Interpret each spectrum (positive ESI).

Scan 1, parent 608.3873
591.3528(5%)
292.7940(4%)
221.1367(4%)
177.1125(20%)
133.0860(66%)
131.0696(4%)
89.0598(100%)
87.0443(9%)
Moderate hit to HO-PEG13-OH, OCCOCCOCCOCCOCCOCCOCCOCCOCCOCCOCCOCCOCCO; C26H54O14 as [M+NH4]+. The formula is firmer than the structure. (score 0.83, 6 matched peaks). Observed at 460 s.
Peaks: 87.0443 C4H7O2+ | 89.0598 C4H9O2+ | 133.0860 C6H13O3+ | 177.1125 C8H17O4+

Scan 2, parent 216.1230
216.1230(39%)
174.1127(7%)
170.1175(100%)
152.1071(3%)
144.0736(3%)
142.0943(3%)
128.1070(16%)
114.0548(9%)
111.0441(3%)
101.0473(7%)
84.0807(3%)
Ion C10H18NO4+, likely [M+H]+ of C10H17NO4; structure open. Likely class: Carboxylic acids and derivatives. Observed at 461 s.
Peaks: 114.0548 C5H8NO2+ | 128.1070 C7H14NO+ (C3H4O3 lost) | 170.1175 C9H16NO2+ (CH2O2 lost) | 174.1127 C8H16NO3+ (C2H2O lost) | 216.1230 precursor

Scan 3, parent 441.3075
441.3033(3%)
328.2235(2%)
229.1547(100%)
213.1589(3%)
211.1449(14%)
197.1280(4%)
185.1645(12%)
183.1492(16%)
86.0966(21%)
Ion C22H41N4O5+, likely [M+H]+ of C22H40N4O5; structure open. Observed at 463 s.
Peaks: 86.0966 C5H12N+ | 183.1492 C10H19N2O+ | 185.1645 C10H21N2O+ | 211.1449 C11H19N2O2+ | 229.1547 C11H21N2O3+ | 441.3033 precursor

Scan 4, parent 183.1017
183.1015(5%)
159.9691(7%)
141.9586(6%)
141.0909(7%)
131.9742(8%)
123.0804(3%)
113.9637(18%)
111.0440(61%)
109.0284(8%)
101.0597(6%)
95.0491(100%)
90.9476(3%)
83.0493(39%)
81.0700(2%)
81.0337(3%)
Ion formula C10H15O3+; adduct and structure open. Observed at 465 s.
Peaks: 83.0493 C5H7O+ | 95.0491 C6H7O+ (C4H8O2 lost) | 101.0597 C5H9O2+ (C5H6O lost) | 109.0284 C6H5O2+ (C4H10O lost) | 111.0440 C6H7O2+ (C4H8O lost) | 141.0909 C8H13O2+ (C2H2O lost) | 183.1015 precursor

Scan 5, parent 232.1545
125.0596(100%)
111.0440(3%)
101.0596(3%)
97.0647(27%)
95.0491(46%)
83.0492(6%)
Ion formula C11H22NO4+; adduct and structure open. Observed at 466 s.
Peaks: 83.0492 C5H7O+ | 95.0491 C6H7O+ | 97.0647 C6H9O+ | 125.0596 C7H9O2+

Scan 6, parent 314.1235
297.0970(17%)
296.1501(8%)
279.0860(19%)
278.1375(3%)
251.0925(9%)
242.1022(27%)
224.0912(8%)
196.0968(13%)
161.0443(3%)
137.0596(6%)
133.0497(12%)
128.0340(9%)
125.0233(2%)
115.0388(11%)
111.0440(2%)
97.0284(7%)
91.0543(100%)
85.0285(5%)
Ion formula C14H20NO7+; adduct and structure open. Observed at 466 s.
Peaks: 85.0285 C4H5O2+ | 91.0543 C7H7+ | 97.0284 C5H5O2+ | 115.0388 C5H7O3+ | 133.0497 C5H9O4+ | 137.0596 C8H9O2+ | 196.0968 C10H14NO3+ | 224.0912 C11H14NO4+ (C3H6O3 lost) | 242.1022 C11H16NO5+ (C3H4O2 lost) | 251.0925 C13H15O5+ (CH5NO2 lost) | 279.0860 C14H15O6+ (H2O + NH3 lost) | 297.0970 C14H17O7+ (NH3 lost)

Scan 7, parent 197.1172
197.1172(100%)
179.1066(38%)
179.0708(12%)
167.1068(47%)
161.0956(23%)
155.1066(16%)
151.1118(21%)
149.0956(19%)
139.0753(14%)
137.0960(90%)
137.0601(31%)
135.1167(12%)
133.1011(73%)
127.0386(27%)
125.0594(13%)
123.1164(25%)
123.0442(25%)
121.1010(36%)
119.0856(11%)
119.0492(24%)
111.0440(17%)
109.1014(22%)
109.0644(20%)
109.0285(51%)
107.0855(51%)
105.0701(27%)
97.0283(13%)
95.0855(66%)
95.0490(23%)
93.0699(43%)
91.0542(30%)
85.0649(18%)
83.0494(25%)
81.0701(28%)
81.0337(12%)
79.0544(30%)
Ion C11H17O3+, likely [M+H]+ of C11H16O3; structure open. Observed at 468 s.
Structure candidates for C11H16O3 [M+H]+, most likely first: 0.28 Loliolide, CC1(C)CC(O)CC2(C)OC(=O)C=C12 | 0.72 something else
Peaks: 79.0544 C6H7+ | 81.0337 C5H5O+ | 81.0701 C6H9+ | 83.0494 C5H7O+ | 85.0649 C5H9O+ | 91.0542 C7H7+ | 93.0699 C7H9+ | 95.0490 C6H7O+ | 95.0855 C7H11+ | 97.0283 C5H5O2+ | 105.0701 C8H9+ (C3H8O3 lost) | 107.0855 C8H11+ (C3H6O3 lost) | 109.0285 C6H5O2+ (C5H12O lost) | 109.0644 C7H9O+ (C4H8O2 lost) | 109.1014 C8H13+ (C3H4O3 lost) | 111.0440 C6H7O2+ (C5H10O lost) | 119.0492 C8H7O+ (C3H10O2 lost) | 119.0856 C9H11+ (C2H6O3 lost) | 121.1010 C9H13+ (C2H4O3 lost) | 123.0442 C7H7O2+ (C4H10O lost) | 123.1164 C9H15+ (C2H2O3 lost) | 125.0594 C7H9O2+ (C4H8O lost) | 127.0386 C6H7O3+ (C5H10 lost) | 133.1011 C10H13+ (CH2O2 + H2O lost) | 135.1167 C10H15+ (CH2O3 lost) | 137.0601 C8H9O2+ (C3H8O lost) | 137.0960 C9H13O+ (C2H4O2 lost) | 139.0753 C8H11O2+ (C3H6O lost) | 149.0956 C10H13O+ (CH4O2 lost) | 151.1118 C10H15O+ (CH2O2 lost) | 155.1066 C9H15O2+ (C2H2O lost) | 161.0956 C11H13O+ (2 H2O lost) | 167.1068 C10H15O2+ (CH2O lost) | 179.1066 C11H15O2+ (H2O lost) | 197.1172 precursor

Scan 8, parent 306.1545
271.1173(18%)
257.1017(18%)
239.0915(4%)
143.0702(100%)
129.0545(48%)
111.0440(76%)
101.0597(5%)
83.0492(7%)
Ion formula C13H24NO7+; adduct and structure open. Observed at 468 s.
Peaks: 83.0492 C5H7O+ | 101.0597 C5H9O2+ | 111.0440 C6H7O2+ | 129.0545 C6H9O3+ | 143.0702 C7H11O3+ | 239.0915 C12H15O5+ (CH9NO2 lost) | 257.1017 C12H17O6+ (CH7NO lost) | 271.1173 C13H19O6+ (H2O + NH3 lost)

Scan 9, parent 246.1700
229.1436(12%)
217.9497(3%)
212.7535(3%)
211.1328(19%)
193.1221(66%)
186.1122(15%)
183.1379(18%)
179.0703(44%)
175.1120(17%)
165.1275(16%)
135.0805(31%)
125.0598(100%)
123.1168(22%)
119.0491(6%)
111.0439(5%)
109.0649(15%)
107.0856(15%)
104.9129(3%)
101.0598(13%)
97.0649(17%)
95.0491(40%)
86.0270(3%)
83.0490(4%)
Ion C12H24NO4+, likely [M+NH4]+ of C12H20O4; structure open. Likely class: Fatty Acyls. Observed at 468 s.
Peaks: 83.0490 C5H7O+ | 95.0491 C6H7O+ | 97.0649 C6H9O+ | 101.0598 C5H9O2+ | 107.0856 C8H11+ | 109.0649 C7H9O+ | 111.0439 C6H7O2+ | 119.0491 C8H7O+ | 123.1168 C9H15+ | 125.0598 C7H9O2+ | 135.0805 C9H11O+ | 165.1275 C11H17O+ (CH7NO3 lost) | 175.1120 C12H15O+ (H9NO3 lost) | 183.1379 C11H19O2+ (CH5NO2 lost) | 186.1122 C9H16NO3+ (C3H8O lost) | 193.1221 C12H17O2+ (2 H2O + NH3 lost) | 211.1328 C12H19O3+ (H2O + NH3 lost) | 229.1436 C12H21O4+ (NH3 lost)

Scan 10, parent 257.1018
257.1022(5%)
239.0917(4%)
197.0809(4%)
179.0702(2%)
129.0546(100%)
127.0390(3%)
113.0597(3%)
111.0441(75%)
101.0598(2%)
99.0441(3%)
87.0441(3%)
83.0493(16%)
Ion formula C12H17O6+; adduct and structure open. May be an in-source fragment of scan 8. Observed at 470 s.
Peaks: 83.0493 C5H7O+ | 111.0441 C6H7O2+ | 129.0546 C6H9O3+ | 197.0809 C10H13O4+ (C2H4O2 lost) | 239.0917 C12H15O5+ (H2O lost) | 257.1022 precursor

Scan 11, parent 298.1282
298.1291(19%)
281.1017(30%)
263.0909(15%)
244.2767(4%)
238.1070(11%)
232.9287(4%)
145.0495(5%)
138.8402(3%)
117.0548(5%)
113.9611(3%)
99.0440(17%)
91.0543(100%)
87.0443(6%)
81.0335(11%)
Ion C14H20NO6+, likely [M+NH4]+ of C14H16O6; structure open. Observed at 472 s.
Peaks: 81.0335 C5H5O+ | 87.0443 C4H7O2+ | 91.0543 C7H7+ | 99.0440 C5H7O2+ | 117.0548 C5H9O3+ | 145.0495 C6H9O4+ | 238.1070 C12H16NO4+ (C2H4O2 lost) | 263.0909 C14H15O5+ (H2O + NH3 lost) | 281.1017 C14H17O6+ (NH3 lost) | 298.1291 precursor

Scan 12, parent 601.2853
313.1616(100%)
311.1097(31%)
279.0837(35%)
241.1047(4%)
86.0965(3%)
No annotation. Observed at 475 s.

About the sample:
Organism: Serratia plymuthica
Acquired on: Q-Exactive
Preparation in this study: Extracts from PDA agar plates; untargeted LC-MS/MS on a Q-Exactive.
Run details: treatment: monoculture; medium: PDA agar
Title: Fusarium - Serratia Interaction
